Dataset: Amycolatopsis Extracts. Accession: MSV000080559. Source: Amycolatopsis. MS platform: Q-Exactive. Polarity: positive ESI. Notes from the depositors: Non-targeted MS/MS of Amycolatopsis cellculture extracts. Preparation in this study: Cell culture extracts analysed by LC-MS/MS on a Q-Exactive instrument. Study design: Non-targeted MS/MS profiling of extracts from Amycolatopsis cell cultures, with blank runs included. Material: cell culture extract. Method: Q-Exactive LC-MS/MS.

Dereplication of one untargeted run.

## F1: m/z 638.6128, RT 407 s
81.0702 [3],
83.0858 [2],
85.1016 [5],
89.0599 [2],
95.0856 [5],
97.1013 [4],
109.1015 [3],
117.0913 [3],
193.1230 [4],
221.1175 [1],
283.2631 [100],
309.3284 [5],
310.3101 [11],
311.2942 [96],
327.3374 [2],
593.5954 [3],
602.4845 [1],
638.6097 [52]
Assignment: Composition C40H80NO4+; not identified further.
Peaks: 85.1016 = C6H13+; 95.0856 = C7H11+; 283.2631 = C18H35O2+; 310.3101 = C20H40NO+; 311.2942 = C20H39O2+; 638.6097 = C40H80NO4+ (precursor)

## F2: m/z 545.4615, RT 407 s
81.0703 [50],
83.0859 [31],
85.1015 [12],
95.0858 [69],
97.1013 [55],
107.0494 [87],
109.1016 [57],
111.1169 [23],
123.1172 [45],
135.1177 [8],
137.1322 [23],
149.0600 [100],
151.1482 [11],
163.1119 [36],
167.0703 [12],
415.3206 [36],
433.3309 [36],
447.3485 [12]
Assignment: Composition C35H61O4+; not identified further.
Peaks: 81.0703 = C6H9+; 83.0859 = C6H11+; 85.1015 = C6H13+; 95.0858 = C7H11+; 97.1013 = C7H13+; 107.0494 = C7H7O+; 109.1016 = C8H13+; 111.1169 = C8H15+; 123.1172 = C9H15+; 135.1177 = C10H15+; 137.1322 = C10H17+; 149.0600 = C9H9O2+; 151.1482 = C11H19+; 163.1119 = C11H15O+; 167.0703 = C9H11O3+; 415.3206 = C27H43O3+; 433.3309 = C27H45O4+; 447.3485 = C28H47O4+ loss of C7H14

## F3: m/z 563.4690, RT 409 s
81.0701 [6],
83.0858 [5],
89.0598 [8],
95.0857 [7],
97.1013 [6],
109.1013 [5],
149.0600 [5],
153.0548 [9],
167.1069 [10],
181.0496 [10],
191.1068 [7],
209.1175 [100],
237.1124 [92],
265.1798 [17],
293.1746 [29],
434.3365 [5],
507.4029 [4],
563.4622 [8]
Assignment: Ion C35H63O5+, likely [M+H]+ of C35H62O5; structure open.
Peaks: 81.0701 = C6H9+; 83.0858 = C6H11+; 95.0857 = C7H11+; 97.1013 = C7H13+; 109.1013 = C8H13+; 149.0600 = C9H9O2+; 153.0548 = C8H9O3+; 167.1069 = C10H15O2+; 181.0496 = C9H9O4+; 191.1068 = C12H15O2+; 209.1175 = C12H17O3+; 237.1124 = C13H17O4+; 265.1798 = C16H25O3+; 293.1746 = C17H25O4+; 507.4029 = C31H55O5+ loss of C4H8; 563.4622 = C35H63O5+ (precursor)

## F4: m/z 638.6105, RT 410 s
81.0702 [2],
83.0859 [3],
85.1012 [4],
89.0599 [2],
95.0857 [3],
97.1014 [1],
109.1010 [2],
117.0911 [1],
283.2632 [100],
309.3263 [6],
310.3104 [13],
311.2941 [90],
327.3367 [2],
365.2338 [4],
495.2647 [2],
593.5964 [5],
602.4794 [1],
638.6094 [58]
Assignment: Composition C40H80NO4+; not identified further.
Peaks: 283.2632 = C18H35O2+; 310.3104 = C20H40NO+; 311.2941 = C20H39O2+; 638.6094 = C40H80NO4+ (precursor)

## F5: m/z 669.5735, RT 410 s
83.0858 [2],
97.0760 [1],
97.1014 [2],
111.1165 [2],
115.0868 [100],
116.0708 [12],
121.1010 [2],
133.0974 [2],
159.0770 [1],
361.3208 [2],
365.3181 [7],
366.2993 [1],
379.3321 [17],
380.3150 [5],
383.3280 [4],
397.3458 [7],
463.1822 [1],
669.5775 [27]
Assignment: Ion C39H77N2O6+, likely [M+H]+ of C39H76N2O6; structure open.
Ranked candidates for C39H76N2O6 [M+H]+: CCCCCCCCCCCCCCCC(CC(=O)NC(CCCN)C(=O)O)OC(=O)CC(O)CCCCCCCCCCCCC (in silico) (6%); CC(C)CCCCCCCCCCCC(O)CC(=O)OC(CCCCCCCCCCCC(C)C)CC(=O)NC(CCCN)C(=O)O (in silico) (4%); something else (90%)
Peaks: 115.0868 = C5H11N2O+; 116.0708 = C5H10NO2+; 365.3181 = C22H41N2O2+; 379.3321 = C23H43N2O2+; 380.3150 = C23H42NO3+; 383.3280 = C22H43N2O3+; 669.5775 = C39H77N2O6+ (precursor)

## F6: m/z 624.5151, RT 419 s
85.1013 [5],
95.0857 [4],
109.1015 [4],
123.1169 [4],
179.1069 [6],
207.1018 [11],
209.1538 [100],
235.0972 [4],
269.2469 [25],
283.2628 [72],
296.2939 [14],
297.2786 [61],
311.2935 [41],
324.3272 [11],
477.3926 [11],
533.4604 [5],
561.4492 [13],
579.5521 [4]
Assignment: Unassigned.

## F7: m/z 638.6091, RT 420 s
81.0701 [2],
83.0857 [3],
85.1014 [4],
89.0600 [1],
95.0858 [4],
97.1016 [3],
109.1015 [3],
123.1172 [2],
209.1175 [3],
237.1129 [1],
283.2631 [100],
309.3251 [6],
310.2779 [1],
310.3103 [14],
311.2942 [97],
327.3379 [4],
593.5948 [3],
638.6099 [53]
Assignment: Composition C40H80NO4+; not identified further.
Peaks: 85.1014 = C6H13+; 95.0858 = C7H11+; 283.2631 = C18H35O2+; 310.3103 = C20H40NO+; 311.2942 = C20H39O2+; 638.6099 = C40H80NO4+ (precursor)

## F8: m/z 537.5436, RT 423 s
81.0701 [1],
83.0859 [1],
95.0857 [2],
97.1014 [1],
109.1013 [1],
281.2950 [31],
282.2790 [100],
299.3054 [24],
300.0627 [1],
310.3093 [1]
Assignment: Not annotated.

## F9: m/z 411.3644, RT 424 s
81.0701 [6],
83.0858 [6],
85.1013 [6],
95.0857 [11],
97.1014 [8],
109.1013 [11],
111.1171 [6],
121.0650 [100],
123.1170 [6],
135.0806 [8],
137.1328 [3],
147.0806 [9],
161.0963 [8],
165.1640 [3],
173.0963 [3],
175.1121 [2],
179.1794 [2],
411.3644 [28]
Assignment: Composition C29H47O+; not identified further.
Ranked candidates for C29H46O [M+H]+: stigmast-1,4-dien-3-one, CCC(CCC(C)C1CCC2C3CCC4=CC(=O)C=CC4(C)C3CCC12C)C(C)C (40%); 5DFB5B8A-B23B-476A-A16D-E3081D5A7195, CCC(CCC(C)C1CCC2C3CCC4=CC=CC(=O)C4(C)C3CCC12C)C(C)C (4%); something else (56%)
Peaks: 81.0701 = C6H9+; 83.0858 = C6H11+; 85.1013 = C6H13+; 95.0857 = C7H11+; 97.1014 = C7H13+; 109.1013 = C8H13+; 111.1171 = C8H15+; 121.0650 = C8H9O+; 123.1170 = C9H15+; 135.0806 = C9H11O+; 147.0806 = C10H11O+; 161.0963 = C11H13O+; 411.3644 = C29H47O+ (precursor)

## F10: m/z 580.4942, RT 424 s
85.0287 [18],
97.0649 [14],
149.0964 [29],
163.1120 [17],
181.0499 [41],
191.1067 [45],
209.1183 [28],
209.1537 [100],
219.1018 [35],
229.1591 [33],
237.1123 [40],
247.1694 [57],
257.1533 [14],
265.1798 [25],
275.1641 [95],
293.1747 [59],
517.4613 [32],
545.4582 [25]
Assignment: Ion C35H66NO5+, likely [M+NH4]+ of C35H62O5; structure open.
Peaks: 85.0287 = C4H5O2+; 97.0649 = C6H9O+; 149.0964 = C10H13O+; 163.1120 = C11H15O+; 181.0499 = C9H9O4+; 191.1067 = C12H15O2+; 209.1183 = C12H17O3+; 209.1537 = C13H21O2+; 219.1018 = C13H15O3+; 229.1591 = C16H21O+; 237.1123 = C13H17O4+; 247.1694 = C16H23O2+; 257.1533 = C17H21O2+; 265.1798 = C16H25O3+; 275.1641 = C17H23O3+; 293.1747 = C17H25O4+; 517.4613 = C34H61O3+ loss of CH5NO2; 545.4582 = C35H61O4+ loss of H2O + NH3

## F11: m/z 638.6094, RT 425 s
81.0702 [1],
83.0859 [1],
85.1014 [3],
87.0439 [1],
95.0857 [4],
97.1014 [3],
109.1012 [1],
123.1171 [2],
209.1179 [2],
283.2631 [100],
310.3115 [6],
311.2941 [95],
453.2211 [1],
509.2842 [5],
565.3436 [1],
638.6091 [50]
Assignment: Composition C40H80NO4+; not identified further.
Peaks: 283.2631 = C18H35O2+; 310.3115 = C20H40NO+; 311.2941 = C20H39O2+; 638.6091 = C40H80NO4+ (precursor)

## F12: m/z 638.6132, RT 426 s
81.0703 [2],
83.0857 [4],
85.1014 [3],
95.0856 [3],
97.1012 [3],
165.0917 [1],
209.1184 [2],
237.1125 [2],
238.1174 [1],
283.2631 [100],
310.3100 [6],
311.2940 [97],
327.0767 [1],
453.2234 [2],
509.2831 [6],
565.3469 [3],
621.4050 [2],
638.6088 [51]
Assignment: Composition C40H80NO4+; not identified further.
Peaks: 283.2631 = C18H35O2+; 310.3100 = C20H40NO+; 311.2940 = C20H39O2+; 638.6088 = C40H80NO4+ (precursor)

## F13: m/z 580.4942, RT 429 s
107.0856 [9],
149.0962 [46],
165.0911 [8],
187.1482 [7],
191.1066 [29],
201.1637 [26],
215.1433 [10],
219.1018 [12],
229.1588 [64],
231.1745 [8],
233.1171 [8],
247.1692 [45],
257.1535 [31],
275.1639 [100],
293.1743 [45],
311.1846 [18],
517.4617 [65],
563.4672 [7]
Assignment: Ion C35H66NO5+, likely [M+NH4]+ of C35H62O5; structure open.
Peaks: 107.0856 = C8H11+; 149.0962 = C10H13O+; 165.0911 = C10H13O2+; 187.1482 = C14H19+; 191.1066 = C12H15O2+; 201.1637 = C15H21+; 215.1433 = C15H19O+; 219.1018 = C13H15O3+; 229.1588 = C16H21O+; 231.1745 = C16H23O+; 233.1171 = C14H17O3+; 247.1692 = C16H23O2+; 257.1535 = C17H21O2+; 275.1639 = C17H23O3+; 293.1743 = C17H25O4+; 311.1846 = C17H27O5+; 517.4617 = C34H61O3+ loss of CH5NO2; 563.4672 = C35H63O5+ loss of NH3

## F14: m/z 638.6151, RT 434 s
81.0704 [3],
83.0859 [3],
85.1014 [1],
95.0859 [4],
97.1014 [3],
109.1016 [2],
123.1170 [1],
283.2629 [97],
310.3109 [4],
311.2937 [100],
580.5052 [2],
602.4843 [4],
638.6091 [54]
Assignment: Unknown.

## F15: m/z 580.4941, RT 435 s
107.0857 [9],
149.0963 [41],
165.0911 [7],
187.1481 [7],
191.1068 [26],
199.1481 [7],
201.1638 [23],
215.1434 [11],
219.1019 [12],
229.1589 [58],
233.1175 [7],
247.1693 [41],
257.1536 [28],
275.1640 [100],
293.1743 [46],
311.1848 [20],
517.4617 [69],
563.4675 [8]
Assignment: Ion C35H66NO5+, likely [M+NH4]+ of C35H62O5; structure open.
Peaks: 107.0857 = C8H11+; 149.0963 = C10H13O+; 165.0911 = C10H13O2+; 187.1481 = C14H19+; 191.1068 = C12H15O2+; 199.1481 = C15H19+; 201.1638 = C15H21+; 215.1434 = C15H19O+; 219.1019 = C13H15O3+; 229.1589 = C16H21O+; 233.1175 = C14H17O3+; 247.1693 = C16H23O2+; 257.1536 = C17H21O2+; 275.1640 = C17H23O3+; 293.1743 = C17H25O4+; 311.1848 = C17H27O5+; 517.4617 = C34H61O3+ loss of CH5NO2; 563.4675 = C35H63O5+ loss of NH3

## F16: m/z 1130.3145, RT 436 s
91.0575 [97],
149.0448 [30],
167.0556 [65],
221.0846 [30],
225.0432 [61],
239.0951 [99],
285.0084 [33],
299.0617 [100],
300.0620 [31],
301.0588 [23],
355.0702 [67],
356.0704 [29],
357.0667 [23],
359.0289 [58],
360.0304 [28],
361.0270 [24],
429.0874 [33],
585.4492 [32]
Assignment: Unassigned.

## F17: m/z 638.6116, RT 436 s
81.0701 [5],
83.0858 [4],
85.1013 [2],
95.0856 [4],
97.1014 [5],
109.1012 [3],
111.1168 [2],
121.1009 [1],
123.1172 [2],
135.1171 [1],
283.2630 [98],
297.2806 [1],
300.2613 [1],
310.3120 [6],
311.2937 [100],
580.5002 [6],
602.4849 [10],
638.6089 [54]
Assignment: Composition C40H80NO4+; not identified further.
Peaks: 81.0701 = C6H9+; 83.0858 = C6H11+; 95.0856 = C7H11+; 97.1014 = C7H13+; 283.2630 = C18H35O2+; 310.3120 = C20H40NO+; 311.2937 = C20H39O2+; 638.6089 = C40H80NO4+ (precursor)

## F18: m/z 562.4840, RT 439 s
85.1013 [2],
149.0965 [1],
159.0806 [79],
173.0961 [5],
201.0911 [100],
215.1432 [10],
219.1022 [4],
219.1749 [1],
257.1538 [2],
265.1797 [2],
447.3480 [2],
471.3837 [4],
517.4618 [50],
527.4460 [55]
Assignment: Ion formula probably C35H64NO4+.
Peaks: 159.0806 = C11H11O+; 173.0961 = C12H13O+; 201.0911 = C13H13O2+; 215.1432 = C15H19O+; 517.4618 = C34H61O3+ loss of CH3NO; 527.4460 = C35H59O3+ loss of H2O + NH3

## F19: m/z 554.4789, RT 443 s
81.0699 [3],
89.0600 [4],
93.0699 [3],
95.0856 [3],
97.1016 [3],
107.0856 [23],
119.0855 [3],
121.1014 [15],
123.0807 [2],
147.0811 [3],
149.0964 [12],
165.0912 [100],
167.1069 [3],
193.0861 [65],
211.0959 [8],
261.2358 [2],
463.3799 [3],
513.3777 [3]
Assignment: Ion C33H64NO5+, likely [M+NH4]+ of C33H60O5; structure open.
Peaks: 107.0856 = C8H11+; 121.1014 = C9H13+; 149.0964 = C10H13O+; 165.0912 = C10H13O2+; 193.0861 = C11H13O3+; 211.0959 = C11H15O4+

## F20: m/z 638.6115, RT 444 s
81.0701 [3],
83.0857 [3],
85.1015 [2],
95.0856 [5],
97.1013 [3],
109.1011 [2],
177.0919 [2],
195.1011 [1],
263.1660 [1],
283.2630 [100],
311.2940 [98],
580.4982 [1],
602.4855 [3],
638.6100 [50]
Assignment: Composition C40H80NO4+; not identified further.
Peaks: 95.0856 = C7H11+; 283.2630 = C18H35O2+; 311.2940 = C20H39O2+; 638.6100 = C40H80NO4+ (precursor)

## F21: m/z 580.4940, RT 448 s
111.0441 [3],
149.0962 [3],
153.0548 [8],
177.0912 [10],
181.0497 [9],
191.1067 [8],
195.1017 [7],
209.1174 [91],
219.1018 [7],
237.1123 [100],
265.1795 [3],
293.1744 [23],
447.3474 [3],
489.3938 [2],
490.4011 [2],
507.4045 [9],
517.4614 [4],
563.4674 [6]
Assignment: Ion C35H66NO5+, likely [M+NH4]+ of C35H62O5; structure open.
Peaks: 153.0548 = C8H9O3+; 177.0912 = C11H13O2+; 181.0497 = C9H9O4+; 191.1067 = C12H15O2+; 195.1017 = C11H15O3+; 209.1174 = C12H17O3+; 219.1018 = C13H15O3+; 237.1123 = C13H17O4+; 293.1744 = C17H25O4+; 507.4045 = C31H55O5+ loss of C4H11N; 563.4674 = C35H63O5+ loss of NH3

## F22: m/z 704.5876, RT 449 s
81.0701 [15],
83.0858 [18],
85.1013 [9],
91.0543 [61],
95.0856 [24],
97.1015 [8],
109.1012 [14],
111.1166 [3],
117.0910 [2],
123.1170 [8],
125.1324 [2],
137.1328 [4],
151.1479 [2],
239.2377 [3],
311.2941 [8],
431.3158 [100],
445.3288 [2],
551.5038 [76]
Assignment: Ion C43H78NO6+, likely [M+NH4]+ of C43H74O6; structure open.
Ranked candidates for C43H74O6 [M+NH4]+: CCCCCCCCCCCCCCCC(=O)OCC(COC(=O)CCCCCCCCCCCCCCC)OC(=O)Cc1ccccc1 (29%); CCCCCCCCCCCCCCCC(=O)OCC(COC(=O)Cc1ccccc1)OC(=O)CCCCCCCCCCCCCCC (in silico) (9%); something else (62%)
Peaks: 81.0701 = C6H9+; 83.0858 = C6H11+; 85.1013 = C6H13+; 91.0543 = C7H7+; 95.0856 = C7H11+; 97.1015 = C7H13+; 109.1012 = C8H13+; 123.1170 = C9H15+; 311.2941 = C20H39O2+; 431.3158 = C27H43O4+; 551.5038 = C35H67O4+

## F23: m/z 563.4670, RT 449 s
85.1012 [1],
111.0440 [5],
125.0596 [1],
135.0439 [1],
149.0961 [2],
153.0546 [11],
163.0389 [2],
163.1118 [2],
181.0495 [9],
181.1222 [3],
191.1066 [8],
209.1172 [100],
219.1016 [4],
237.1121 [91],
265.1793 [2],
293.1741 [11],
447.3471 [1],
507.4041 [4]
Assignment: Composition C35H63O5+; not identified further.
Peaks: 111.0440 = C6H7O2+; 153.0546 = C8H9O3+; 181.0495 = C9H9O4+; 191.1066 = C12H15O2+; 209.1172 = C12H17O3+; 237.1121 = C13H17O4+; 293.1741 = C17H25O4+

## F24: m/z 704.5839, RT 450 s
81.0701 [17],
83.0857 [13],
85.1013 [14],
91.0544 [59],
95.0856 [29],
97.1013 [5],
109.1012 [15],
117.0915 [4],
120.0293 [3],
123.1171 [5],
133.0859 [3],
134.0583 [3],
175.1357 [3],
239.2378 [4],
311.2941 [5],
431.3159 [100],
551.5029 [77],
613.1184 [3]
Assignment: Ion C43H78NO6+, likely [M+NH4]+ of C43H74O6; structure open.
Ranked candidates for C43H74O6 [M+NH4]+: CCCCCCCCCCCCCCCC(=O)OCC(COC(=O)CCCCCCCCCCCCCCC)OC(=O)Cc1ccccc1 (29%); CCCCCCCCCCCCCCCC(=O)OCC(COC(=O)Cc1ccccc1)OC(=O)CCCCCCCCCCCCCCC (in silico) (9%); something else (62%)
Peaks: 81.0701 = C6H9+; 83.0857 = C6H11+; 85.1013 = C6H13+; 91.0544 = C7H7+; 95.0856 = C7H11+; 97.1013 = C7H13+; 109.1012 = C8H13+; 117.0915 = C6H13O2+; 123.1171 = C9H15+; 311.2941 = C20H39O2+; 431.3159 = C27H43O4+; 551.5029 = C35H67O4+

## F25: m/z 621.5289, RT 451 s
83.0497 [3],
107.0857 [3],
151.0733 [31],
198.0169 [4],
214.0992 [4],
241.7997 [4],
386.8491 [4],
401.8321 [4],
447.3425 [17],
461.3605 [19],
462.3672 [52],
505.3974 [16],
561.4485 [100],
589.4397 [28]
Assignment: Unassigned.

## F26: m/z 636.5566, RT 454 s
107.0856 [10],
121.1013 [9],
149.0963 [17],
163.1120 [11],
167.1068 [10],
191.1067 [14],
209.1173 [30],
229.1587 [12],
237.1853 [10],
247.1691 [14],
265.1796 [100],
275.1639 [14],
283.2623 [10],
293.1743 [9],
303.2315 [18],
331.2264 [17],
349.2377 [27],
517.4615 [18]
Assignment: Ion C39H74NO5+, likely [M+NH4]+ of C39H70O5; structure open.
Peaks: 107.0856 = C8H11+; 121.1013 = C9H13+; 149.0963 = C10H13O+; 163.1120 = C11H15O+; 167.1068 = C10H15O2+; 191.1067 = C12H15O2+; 209.1173 = C12H17O3+; 229.1587 = C16H21O+; 237.1853 = C15H25O2+; 247.1691 = C16H23O2+; 265.1796 = C16H25O3+; 275.1639 = C17H23O3+; 283.2623 = C18H35O2+; 293.1743 = C17H25O4+; 303.2315 = C20H31O2+; 331.2264 = C21H31O3+; 349.2377 = C21H33O4+; 517.4615 = C34H61O3+

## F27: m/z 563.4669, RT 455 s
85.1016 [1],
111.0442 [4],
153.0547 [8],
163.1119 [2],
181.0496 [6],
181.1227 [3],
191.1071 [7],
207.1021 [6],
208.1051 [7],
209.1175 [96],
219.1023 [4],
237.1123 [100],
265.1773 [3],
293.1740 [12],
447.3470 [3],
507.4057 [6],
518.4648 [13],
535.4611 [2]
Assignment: Ion C35H63O5+, likely [M+H]+ of C35H62O5; structure open.
Peaks: 111.0442 = C6H7O2+; 153.0547 = C8H9O3+; 181.0496 = C9H9O4+; 191.1071 = C12H15O2+; 207.1021 = C12H15O3+; 209.1175 = C12H17O3+; 237.1123 = C13H17O4+; 293.1740 = C17H25O4+; 507.4057 = C31H55O5+ loss of C4H8

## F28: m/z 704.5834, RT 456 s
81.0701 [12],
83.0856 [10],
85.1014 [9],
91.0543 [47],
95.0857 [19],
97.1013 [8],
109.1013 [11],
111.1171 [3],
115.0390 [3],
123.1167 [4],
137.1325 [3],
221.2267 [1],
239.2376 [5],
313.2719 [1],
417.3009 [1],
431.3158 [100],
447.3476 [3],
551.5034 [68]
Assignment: Ion C43H78NO6+, likely [M+NH4]+ of C43H74O6; structure open. Likely class: Glycerolipids.
Ranked candidates for C43H74O6 [M+NH4]+: CCCCCCCCCCCCCCCC(=O)OCC(COC(=O)CCCCCCCCCCCCCCC)OC(=O)Cc1ccccc1 (29%); CCCCCCCCCCCCCCCC(=O)OCC(COC(=O)Cc1ccccc1)OC(=O)CCCCCCCCCCCCCCC (in silico) (9%); something else (62%)
Peaks: 81.0701 = C6H9+; 83.0856 = C6H11+; 85.1014 = C6H13+; 91.0543 = C7H7+; 95.0857 = C7H11+; 97.1013 = C7H13+; 109.1013 = C8H13+; 123.1167 = C9H15+; 239.2376 = C16H31O+; 431.3158 = C27H43O4+; 551.5034 = C35H67O4+

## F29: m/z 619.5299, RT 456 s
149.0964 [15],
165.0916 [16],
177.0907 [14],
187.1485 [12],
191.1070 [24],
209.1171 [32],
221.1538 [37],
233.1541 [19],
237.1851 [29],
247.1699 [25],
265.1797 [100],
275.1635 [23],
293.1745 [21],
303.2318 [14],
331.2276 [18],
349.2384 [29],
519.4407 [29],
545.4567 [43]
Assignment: Ion formula probably C39H71O5+. Another ion of the same compound would help confirm this.
Peaks: 149.0964 = C10H13O+; 165.0916 = C10H13O2+; 177.0907 = C11H13O2+; 187.1485 = C14H19+; 191.1070 = C12H15O2+; 209.1171 = C12H17O3+; 221.1538 = C14H21O2+; 233.1541 = C15H21O2+; 237.1851 = C15H25O2+; 247.1699 = C16H23O2+; 265.1797 = C16H25O3+; 275.1635 = C17H23O3+; 293.1745 = C17H25O4+; 303.2318 = C20H31O2+; 331.2276 = C21H31O3+; 349.2384 = C21H33O4+; 519.4407 = C33H59O4+; 545.4567 = C35H61O4+ loss of C4H10O
